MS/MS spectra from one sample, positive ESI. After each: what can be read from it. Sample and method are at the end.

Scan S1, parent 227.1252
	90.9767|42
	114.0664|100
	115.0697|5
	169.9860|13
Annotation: Ion formula C8H15N6O2+; adduct and structure open. tR 0.3 min.
Peak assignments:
114.0664 = C4H8N3O+

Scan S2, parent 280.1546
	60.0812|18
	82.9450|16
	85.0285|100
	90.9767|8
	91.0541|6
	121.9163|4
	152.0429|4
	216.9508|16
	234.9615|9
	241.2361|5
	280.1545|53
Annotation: Ion formula C15H22NO4+; adduct and structure open. tR 2.3 min.
Peak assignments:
280.1545 = C15H22NO4+ (precursor)
91.0541 = C7H7+
85.0285 = C4H5O2+
60.0812 = C3H10N+

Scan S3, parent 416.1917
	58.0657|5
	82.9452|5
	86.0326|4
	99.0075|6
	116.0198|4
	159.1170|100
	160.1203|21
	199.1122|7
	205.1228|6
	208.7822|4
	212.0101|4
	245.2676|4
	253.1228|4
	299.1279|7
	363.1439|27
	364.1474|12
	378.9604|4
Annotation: Ion C19H30NO9+, likely [M+NH4]+ of C19H26O9; structure open. tR 3.0 min.
Peak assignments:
363.1439 = C19H23O7+ (2 H2O + NH3 lost)
299.1279 = C18H19O4+
253.1228 = C17H17O2+
205.1228 = C13H17O2+
199.1122 = C14H15O+
159.1170 = C12H15+
99.0075 = C4H3O3+

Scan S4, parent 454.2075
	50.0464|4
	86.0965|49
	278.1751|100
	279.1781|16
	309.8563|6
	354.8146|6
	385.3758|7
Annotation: Ion C22H32NO9+, likely [M+H]+ of C22H31NO9; structure open. tR 3.3 min.
Ranked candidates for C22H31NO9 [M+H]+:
O=C(O)C1OC(Oc2cc(CCCCC(=O)N3CCCCC3)ccc2O)C(O)C(O)C1O (in silico): 0.12
O=C(O)C1OC(Oc2ccc(CCCCC(=O)N3CCCCC3)cc2O)C(O)C(O)C1O (in silico): 0.10
none of these: 0.78
Peak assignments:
278.1751 = C16H24NO3+
86.0965 = C5H12N+

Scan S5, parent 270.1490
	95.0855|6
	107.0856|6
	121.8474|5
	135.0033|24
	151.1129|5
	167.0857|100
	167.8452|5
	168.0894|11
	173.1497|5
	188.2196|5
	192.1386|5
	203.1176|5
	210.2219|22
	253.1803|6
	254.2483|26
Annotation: Ion formula C17H20NO2+; adduct and structure open. tR 4.4 min.
Ranked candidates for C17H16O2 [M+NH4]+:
benzhydryl 2-methylprop-2-enoate, C=C(C)C(=O)OC(c1ccccc1)c1ccccc1: 0.18
benzhydryl cyclopropanecarboxylate, O=C(OC(c1ccccc1)c1ccccc1)C1CC1: 0.05
(4-phenylphenyl)methyl 2-methylprop-2-enoate, C=C(C)C(=O)OCc1ccc(-c2ccccc2)cc1: 0.05
benzhydryl (Z)-but-2-enoate, CC=CC(=O)OC(c1ccccc1)c1ccccc1: 0.05
(4-phenylphenyl)methyl but-2-enoate, CC=CC(=O)OCc1ccc(-c2ccccc2)cc1: 0.04
none of these: 0.63
Peak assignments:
167.0857 = C13H11+
151.1129 = C10H15O+
107.0856 = C8H11+
95.0855 = C7H11+

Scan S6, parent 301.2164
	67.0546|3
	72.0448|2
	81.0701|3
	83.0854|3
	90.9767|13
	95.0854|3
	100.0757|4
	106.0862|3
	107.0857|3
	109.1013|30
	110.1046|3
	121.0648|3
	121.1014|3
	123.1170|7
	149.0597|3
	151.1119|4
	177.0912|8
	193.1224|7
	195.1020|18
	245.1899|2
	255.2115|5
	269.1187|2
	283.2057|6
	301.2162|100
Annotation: Ion formula C20H29O2+; adduct and structure open. tR 5.2 min.
Ranked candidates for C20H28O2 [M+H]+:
CC12CCC(C(=C3C(=O)C4(C)CCC3C4(C)C)C1=O)C2(C)C: 0.09
CC12CC3(CC1=O)C(=CC2=O)CCC1C(C)(C)CCCC13C: 0.04
none of these: 0.87
Peak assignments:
301.2162 = C20H29O2+ (precursor)
283.2057 = C20H27O+ (H2O lost)
255.2115 = C19H27+ (CH2O2 lost)
245.1899 = C17H25O+ (C3H4O lost)
193.1224 = C12H17O2+
177.0912 = C11H13O2+
151.1119 = C10H15O+
149.0597 = C9H9O2+
123.1170 = C9H15+
121.1014 = C9H13+
121.0648 = C8H9O+
109.1013 = C8H13+
107.0857 = C8H11+
95.0854 = C7H11+
83.0854 = C6H11+
81.0701 = C6H9+
67.0546 = C5H7+

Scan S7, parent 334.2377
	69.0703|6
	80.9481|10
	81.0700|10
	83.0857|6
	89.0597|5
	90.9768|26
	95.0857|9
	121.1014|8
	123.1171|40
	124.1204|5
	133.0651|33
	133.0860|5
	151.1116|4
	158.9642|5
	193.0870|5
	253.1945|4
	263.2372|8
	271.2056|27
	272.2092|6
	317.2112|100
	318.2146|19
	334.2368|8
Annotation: Ion C20H32NO3+, likely [M+NH4]+ of C20H28O3; structure open. tR 5.4 min.
Peak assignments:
334.2368 = C20H32NO3+ (precursor)
317.2112 = C20H29O3+ (NH3 lost)
271.2056 = C19H27O+ (CH5NO2 lost)
263.2372 = C18H31O+ (C2HNO2 lost)
253.1945 = C19H25+ (CH7NO3 lost)
193.0870 = C11H13O3+
151.1116 = C10H15O+
133.0651 = C9H9O+
123.1171 = C9H15+
121.1014 = C9H13+
95.0857 = C7H11+
83.0857 = C6H11+
81.0700 = C6H9+
69.0703 = C5H9+

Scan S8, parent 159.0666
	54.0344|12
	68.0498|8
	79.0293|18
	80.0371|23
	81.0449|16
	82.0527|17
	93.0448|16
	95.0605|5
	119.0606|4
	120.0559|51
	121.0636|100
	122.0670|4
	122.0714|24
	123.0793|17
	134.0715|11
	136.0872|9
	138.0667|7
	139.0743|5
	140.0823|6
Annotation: The ion is best explained as C8H7N4+. tR 7.7 min.
Peak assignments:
120.0559 = C6H6N3+ (C2HN lost)
119.0606 = C7H7N2+ (CN2 lost)
93.0448 = C5H5N2+ (C3H2N2 lost)
81.0449 = C4H5N2+ (C4H2N2 lost)
80.0371 = C4H4N2+•
79.0293 = C4H3N2+ (C4H4N2 lost)
54.0344 = C3H4N+

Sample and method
Species: Homo sapiens
MS platform: Q Exactive
Material: serum
Dataset: U19 T1000 Serum Untargeted Metabolomics
Tags: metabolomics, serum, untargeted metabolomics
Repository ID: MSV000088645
